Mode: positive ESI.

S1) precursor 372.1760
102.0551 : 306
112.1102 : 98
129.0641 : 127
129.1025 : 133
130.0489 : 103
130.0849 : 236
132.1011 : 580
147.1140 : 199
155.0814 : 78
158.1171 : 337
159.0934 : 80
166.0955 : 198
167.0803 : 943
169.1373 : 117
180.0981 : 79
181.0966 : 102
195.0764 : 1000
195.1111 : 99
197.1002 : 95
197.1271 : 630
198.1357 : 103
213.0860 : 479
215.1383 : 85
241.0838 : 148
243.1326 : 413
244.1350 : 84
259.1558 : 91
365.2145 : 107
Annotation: The ion is C16H26N3O7+. (p = 0.92). RT = 5.0 min.
Peaks: m/z 102.0551 C4H8NO2+; m/z 129.1025 C6H13N2O+; m/z 130.0489 C5H8NO3+; m/z 130.0849 C6H12NO2+; m/z 132.1011 C6H14NO2+; m/z 155.0814 C7H11N2O2+; m/z 158.1171 C8H16NO2+; m/z 167.0803 C8H11N2O2+; m/z 181.0966 C9H13N2O2+; m/z 195.0764 C9H11N2O3+; m/z 195.1111 C10H15N2O2+; m/z 197.1002 C7H17O6+; m/z 197.1271 C10H17N2O2+; m/z 213.0860 C9H13N2O4+; m/z 215.1383 C10H19N2O3+; m/z 243.1326 C11H19N2O4+

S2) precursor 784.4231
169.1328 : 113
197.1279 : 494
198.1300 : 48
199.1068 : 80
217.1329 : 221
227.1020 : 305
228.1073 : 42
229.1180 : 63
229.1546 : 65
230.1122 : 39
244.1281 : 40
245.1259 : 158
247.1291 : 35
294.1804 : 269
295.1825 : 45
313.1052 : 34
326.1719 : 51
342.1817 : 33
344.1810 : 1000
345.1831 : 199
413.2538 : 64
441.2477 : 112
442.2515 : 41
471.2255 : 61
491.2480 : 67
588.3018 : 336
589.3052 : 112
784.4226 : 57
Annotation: C39H58N7O10+; most likely C39H57N7O10 as [M+H]+. No structure assigned. (p = 0.98). RT = 5.2 min.
Structure candidates for C39H57N7O10 [M+H]+, most likely first: CC(C)C(NC(=O)C(CCC(=O)O)NC(=O)C1CCCN1C(=O)C(Cc1ccccc1)NC(=O)C1CCCN1C(=O)C(NC(=O)C1CCCN1)C(C)C)C(=O)O (in silico) (0.07); CC(C)C(N)C(=O)N1CCCC1C(=O)N1CCCC1C(=O)NC(Cc1ccccc1)C(=O)N1CCCC1C(=O)NC(CCC(=O)O)C(=O)NC(C(=O)O)C(C)C (in silico) (0.04); other (0.89)
Peaks: m/z 169.1328 C9H17N2O+; m/z 197.1279 C10H17N2O2+; m/z 199.1068 C9H15N2O3+; m/z 217.1329 C13H17N2O+; m/z 229.1546 C11H21N2O3+; m/z 244.1281 C10H18N3O4+; m/z 245.1259 C12H15N5O+•; m/z 294.1804 C15H24N3O3+; m/z 326.1719 C16H20N7O+; m/z 413.2538 C23H33N4O3+; m/z 471.2255 C29H31N2O4+; m/z 491.2480 C24H35N4O7+; m/z 784.4226 C39H58N7O10+ (precursor)

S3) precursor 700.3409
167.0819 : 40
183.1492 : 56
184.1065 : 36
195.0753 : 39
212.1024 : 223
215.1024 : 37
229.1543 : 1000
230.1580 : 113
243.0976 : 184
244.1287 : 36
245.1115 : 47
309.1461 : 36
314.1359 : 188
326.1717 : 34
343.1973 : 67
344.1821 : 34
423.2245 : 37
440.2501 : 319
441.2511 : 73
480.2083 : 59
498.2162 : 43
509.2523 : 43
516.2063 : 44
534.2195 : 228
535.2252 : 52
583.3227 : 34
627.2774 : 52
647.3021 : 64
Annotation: Formula only (level 4): C38H43F2N7O4, [M+H]+. RT = 5.4 min.
Peaks: m/z 183.1492 C10H19N2O+; m/z 229.1543 C11H21N2O3+; m/z 245.1115 C16H15F2+; m/z 343.1973 C21H25F2N2+; m/z 516.2063 C30H28F2N3O3+; m/z 627.2774 C36H37F2N4O4+ (loss of C2H7N3)

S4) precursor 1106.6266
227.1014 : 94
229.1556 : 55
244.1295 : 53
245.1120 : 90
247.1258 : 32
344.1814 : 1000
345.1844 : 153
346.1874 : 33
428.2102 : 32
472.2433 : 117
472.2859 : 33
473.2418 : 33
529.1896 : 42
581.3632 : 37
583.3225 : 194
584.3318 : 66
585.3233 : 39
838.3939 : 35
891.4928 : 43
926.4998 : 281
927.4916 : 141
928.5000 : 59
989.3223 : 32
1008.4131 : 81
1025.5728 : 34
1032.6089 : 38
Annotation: No confident match or formula. RT = 5.8 min

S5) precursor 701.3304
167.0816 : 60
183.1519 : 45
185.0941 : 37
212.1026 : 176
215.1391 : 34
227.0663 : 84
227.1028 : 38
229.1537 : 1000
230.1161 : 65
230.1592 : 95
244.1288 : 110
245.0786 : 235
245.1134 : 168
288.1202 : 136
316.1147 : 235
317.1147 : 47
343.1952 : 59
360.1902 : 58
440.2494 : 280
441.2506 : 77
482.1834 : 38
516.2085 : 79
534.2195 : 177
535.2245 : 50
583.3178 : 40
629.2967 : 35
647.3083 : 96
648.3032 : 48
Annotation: Formula only (level 4): C35H41FN10O5, [M+H]+. RT = 6.2 min.
Peaks: m/z 227.0663 C10H7N6O+; m/z 229.1537 C11H21N2O3+; m/z 230.1161 C14H16NO2+; m/z 245.0786 C7H10FN6O3+; m/z 534.2195 C25H28N9O5+; m/z 647.3083 C33H40FN8O5+ (loss of C2H2N2)

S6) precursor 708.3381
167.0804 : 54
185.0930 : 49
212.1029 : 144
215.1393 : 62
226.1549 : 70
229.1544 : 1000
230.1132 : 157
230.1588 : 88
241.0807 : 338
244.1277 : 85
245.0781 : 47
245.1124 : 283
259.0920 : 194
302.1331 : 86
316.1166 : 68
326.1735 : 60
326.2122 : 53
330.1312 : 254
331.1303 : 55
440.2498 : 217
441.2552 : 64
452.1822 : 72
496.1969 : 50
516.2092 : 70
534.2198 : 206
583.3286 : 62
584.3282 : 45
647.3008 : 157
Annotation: Not annotated. RT = 6.2 min

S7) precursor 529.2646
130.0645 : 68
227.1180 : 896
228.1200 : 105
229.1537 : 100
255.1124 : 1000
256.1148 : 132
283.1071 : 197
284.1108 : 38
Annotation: The ion is C27H37N4O7+. This ion alone may not settle the call. (p = 0.90). RT = 6.5 min.
Peaks: m/z 130.0645 C9H8N+; m/z 229.1537 C11H21N2O3+; m/z 255.1124 C15H15N2O2+; m/z 283.1071 C16H15N2O3+

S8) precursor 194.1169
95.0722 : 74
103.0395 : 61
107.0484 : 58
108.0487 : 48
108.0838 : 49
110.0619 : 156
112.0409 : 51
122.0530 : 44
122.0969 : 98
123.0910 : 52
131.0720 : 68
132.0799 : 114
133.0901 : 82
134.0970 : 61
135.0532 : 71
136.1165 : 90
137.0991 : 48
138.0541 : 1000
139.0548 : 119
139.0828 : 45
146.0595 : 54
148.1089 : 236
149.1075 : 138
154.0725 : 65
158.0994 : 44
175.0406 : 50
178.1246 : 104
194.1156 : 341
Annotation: C11H16NO2+; most likely C11H15NO2 as [M+H]+. No structure assigned. (p = 0.91). RT = 6.6 min.
Peaks: m/z 107.0484 C7H7O+ (loss of C4H9NO); m/z 132.0799 C9H10N+ (loss of C2H6O2); m/z 138.0541 C7H8NO2+ (loss of C4H8); m/z 146.0595 C9H8NO+ (loss of C2H8O); m/z 194.1156 C11H16NO2+ (precursor)

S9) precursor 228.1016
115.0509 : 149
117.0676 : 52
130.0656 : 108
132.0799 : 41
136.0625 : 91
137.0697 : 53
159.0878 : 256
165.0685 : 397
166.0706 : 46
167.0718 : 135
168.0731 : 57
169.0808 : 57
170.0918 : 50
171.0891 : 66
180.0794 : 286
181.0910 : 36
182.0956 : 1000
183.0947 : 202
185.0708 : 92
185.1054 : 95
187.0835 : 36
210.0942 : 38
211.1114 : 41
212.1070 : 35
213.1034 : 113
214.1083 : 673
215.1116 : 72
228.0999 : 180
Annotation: C14H14NO2+; most likely C14H13NO2 as [M+H]+. No structure assigned. (p = 0.95). RT = 6.9 min.
Structure candidates for C14H13NO2 [M+H]+, most likely first: 2-(2-anilinophenyl)acetic acid, O=C(O)Cc1ccccc1Nc1ccccc1 (0.42); 1,2,3,4-tetrahydrobenzo[f]quinoline-3-carboxylic acid, O=C(O)C1CCc2c(ccc3ccccc23)N1 (0.05); other (0.53)
Peaks: m/z 132.0799 C9H10N+ (loss of C5H4O2); m/z 165.0685 C13H9+ (loss of CH5NO2); m/z 167.0718 C12H9N+•; m/z 180.0794 C13H10N+ (loss of CH4O2); m/z 182.0956 C13H12N+ (loss of CH2O2); m/z 228.0999 C14H14NO2+ (precursor)

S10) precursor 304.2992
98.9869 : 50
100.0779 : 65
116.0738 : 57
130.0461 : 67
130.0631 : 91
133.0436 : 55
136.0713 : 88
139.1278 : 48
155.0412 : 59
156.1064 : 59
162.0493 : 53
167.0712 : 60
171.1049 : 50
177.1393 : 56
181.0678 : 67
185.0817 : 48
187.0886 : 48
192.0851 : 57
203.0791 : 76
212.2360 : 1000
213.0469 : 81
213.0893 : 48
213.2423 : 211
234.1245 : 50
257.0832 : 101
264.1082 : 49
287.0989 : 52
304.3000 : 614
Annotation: The ion is C21H38N+. (p = 0.97). RT = 7.1 min.
Peaks: m/z 212.2360 C14H30N+ (loss of C7H8); m/z 304.3000 C21H38N+ (precursor)

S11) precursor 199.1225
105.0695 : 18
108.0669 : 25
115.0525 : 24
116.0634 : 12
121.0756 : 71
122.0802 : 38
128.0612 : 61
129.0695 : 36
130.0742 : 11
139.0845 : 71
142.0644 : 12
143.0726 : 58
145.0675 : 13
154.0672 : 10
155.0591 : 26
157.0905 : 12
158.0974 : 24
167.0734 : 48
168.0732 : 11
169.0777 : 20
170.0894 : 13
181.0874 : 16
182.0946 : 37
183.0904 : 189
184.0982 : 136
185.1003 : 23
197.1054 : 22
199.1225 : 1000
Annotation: C13H15N2+; most likely C13H14N2 as [M+H]+. No structure assigned. (p = 0.94). RT = 7.1 min.
Structure candidates for C13H14N2 [M+H]+, most likely first: 3-benzyl-2,5-dimethylpyrazine, Cc1cnc(C)c(Cc2ccccc2)n1 (0.15); 2-benzyl-3,5-dimethylpyrazine, Cc1cnc(Cc2ccccc2)c(C)n1 (0.07); 5-benzyl-2,3-dimethylpyrazine, Cc1ncc(Cc2ccccc2)nc1C (0.07); other (0.71)
Peaks: m/z 105.0695 C8H9+ (loss of C5H6N2); m/z 108.0669 C6H8N2+•; m/z 121.0756 C7H9N2+ (loss of C6H6); m/z 128.0612 C10H8+•; m/z 129.0695 C10H9+ (loss of C3H6N2); m/z 142.0644 C10H8N+ (loss of C3H7N); m/z 143.0726 C10H9N+•; m/z 155.0591 C10H7N2+ (loss of C3H8); m/z 183.0904 C12H11N2+ (loss of CH4); m/z 184.0982 C12H12N2+•; m/z 199.1225 C13H15N2+ (precursor)

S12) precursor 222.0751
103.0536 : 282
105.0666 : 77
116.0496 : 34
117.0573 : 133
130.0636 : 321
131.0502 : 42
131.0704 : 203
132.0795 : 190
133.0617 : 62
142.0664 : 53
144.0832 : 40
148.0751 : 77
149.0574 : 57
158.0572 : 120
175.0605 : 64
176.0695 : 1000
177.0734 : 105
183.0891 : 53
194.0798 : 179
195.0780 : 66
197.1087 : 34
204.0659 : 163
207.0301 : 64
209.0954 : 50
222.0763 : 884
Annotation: C11H12NO4+; most likely C11H11NO4 as [M+H]+. No structure assigned. (p = 0.95). RT = 7.1 min.
Peaks: m/z 103.0536 C8H7+; m/z 117.0573 C8H7N+•; m/z 130.0636 C9H8N+ (loss of C2H4O4); m/z 132.0795 C9H10N+ (loss of C2H2O4); m/z 148.0751 C9H10NO+ (loss of C2H2O3); m/z 176.0695 C10H10NO2+ (loss of CH2O2); m/z 194.0798 C10H12NO3+ (loss of CO); m/z 222.0763 C11H12NO4+ (precursor)

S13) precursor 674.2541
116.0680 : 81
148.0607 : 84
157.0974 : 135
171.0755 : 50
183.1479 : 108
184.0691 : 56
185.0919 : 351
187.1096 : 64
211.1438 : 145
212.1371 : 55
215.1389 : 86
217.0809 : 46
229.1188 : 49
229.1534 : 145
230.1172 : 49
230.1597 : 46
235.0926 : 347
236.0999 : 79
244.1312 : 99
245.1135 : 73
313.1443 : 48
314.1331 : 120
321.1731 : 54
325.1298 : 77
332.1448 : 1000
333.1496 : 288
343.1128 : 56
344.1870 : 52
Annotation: Unassigned. RT = 7.4 min

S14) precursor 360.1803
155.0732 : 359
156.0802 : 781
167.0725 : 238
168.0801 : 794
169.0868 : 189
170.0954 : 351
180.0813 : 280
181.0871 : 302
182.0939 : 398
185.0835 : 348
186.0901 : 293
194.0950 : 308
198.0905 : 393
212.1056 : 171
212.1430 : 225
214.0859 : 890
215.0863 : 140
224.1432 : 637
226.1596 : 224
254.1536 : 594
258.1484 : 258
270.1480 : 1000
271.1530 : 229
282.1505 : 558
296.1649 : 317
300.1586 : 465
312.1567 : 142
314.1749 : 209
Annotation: C20H26NO5+; most likely C20H25NO5 as [M+H]+. No structure assigned. (p = 0.91). RT = 7.4 min.
Peaks: m/z 155.0732 C11H9N+•; m/z 156.0802 C11H10N+; m/z 167.0725 C12H9N+•; m/z 168.0801 C12H10N+; m/z 169.0868 C12H11N+•; m/z 170.0954 C12H12N+; m/z 181.0871 C13H11N+•; m/z 182.0939 C10H14O3+•; m/z 185.0835 C12H11NO+•; m/z 186.0901 C12H12NO+; m/z 194.0950 C14H12N+; m/z 198.0905 C13H12NO+; m/z 212.1056 C14H14NO+; m/z 212.1430 C15H18N+; m/z 214.0859 C13H12NO2+; m/z 224.1432 C16H18N+; m/z 254.1536 C17H20NO+; m/z 258.1484 C16H20NO2+; m/z 270.1480 C17H20NO2+ (loss of C3H6O3); m/z 300.1586 C18H22NO3+ (loss of C2H4O2); m/z 312.1567 C19H22NO3+ (loss of CH4O2); m/z 314.1749 C19H24NO3+ (loss of CH2O2)

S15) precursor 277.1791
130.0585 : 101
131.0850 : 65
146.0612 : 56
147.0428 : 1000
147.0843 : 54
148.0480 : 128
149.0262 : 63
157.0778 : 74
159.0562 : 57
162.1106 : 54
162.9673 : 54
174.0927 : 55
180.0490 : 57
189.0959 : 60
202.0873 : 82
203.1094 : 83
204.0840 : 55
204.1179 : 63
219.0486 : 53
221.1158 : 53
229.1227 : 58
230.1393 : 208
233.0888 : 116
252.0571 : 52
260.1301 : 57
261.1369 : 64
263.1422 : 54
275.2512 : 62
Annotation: The ion is C17H25O3+. (p = 0.95). RT = 8.1 min.
Peaks: m/z 131.0850 C10H11+; m/z 147.0428 C9H7O2+; m/z 221.1158 C13H17O3+ (loss of C4H8)

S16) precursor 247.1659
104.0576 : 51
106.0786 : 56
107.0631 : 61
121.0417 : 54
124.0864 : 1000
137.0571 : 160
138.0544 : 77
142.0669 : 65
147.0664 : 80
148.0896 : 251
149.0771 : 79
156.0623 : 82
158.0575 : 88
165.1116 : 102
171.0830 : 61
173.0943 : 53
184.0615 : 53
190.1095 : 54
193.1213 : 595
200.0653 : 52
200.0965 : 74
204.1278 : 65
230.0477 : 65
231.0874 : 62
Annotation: The ion is C12H19N6+. (p = 0.94). RT = 8.4 min.
Peaks: m/z 124.0864 C6H10N3+; m/z 147.0664 C7H7N4+

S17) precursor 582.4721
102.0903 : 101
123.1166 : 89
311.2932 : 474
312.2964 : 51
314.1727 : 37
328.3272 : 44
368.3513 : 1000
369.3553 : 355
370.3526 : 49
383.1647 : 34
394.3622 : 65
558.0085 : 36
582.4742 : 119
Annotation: No confident match or formula. RT = 8.7 min

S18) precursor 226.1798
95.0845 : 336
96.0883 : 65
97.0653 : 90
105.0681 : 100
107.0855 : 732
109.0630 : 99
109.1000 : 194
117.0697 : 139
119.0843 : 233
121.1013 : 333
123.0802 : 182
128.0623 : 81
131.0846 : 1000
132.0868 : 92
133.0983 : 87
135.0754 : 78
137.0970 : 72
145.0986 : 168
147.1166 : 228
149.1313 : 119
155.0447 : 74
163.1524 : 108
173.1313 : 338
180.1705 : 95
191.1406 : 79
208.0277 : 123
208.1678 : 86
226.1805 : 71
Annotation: The ion is C13H24NO2+. (p = 0.99). RT = 10.3 min.
Peaks: m/z 95.0845 C7H11+; m/z 97.0653 C6H9O+; m/z 107.0855 C8H11+; m/z 109.1000 C8H13+; m/z 117.0697 C9H9+; m/z 119.0843 C9H11+; m/z 121.1013 C9H13+; m/z 123.0802 C8H11O+; m/z 131.0846 C10H11+ (loss of C3H13NO2); m/z 147.1166 C11H15+ (loss of C2H9NO2); m/z 149.1313 C11H17+ (loss of C2H7NO2); m/z 173.1313 C13H17+ (loss of 2 H2O + NH3); m/z 208.1678 C13H22NO+ (loss of H2O); m/z 226.1805 C13H24NO2+ (precursor)

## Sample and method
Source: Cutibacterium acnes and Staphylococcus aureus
MS platform: maXis
Preparation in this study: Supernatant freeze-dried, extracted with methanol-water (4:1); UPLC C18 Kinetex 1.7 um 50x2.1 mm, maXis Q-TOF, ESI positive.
Extract: methanol-water (4:1)
Treatment: coculture
Strain: KPA171202 and JE2
Medium: BHI broth, anaerobic
Time: day 10
Material: culture supernatant
Data set: C.acnes and S.aureus BHI coculture
Tags: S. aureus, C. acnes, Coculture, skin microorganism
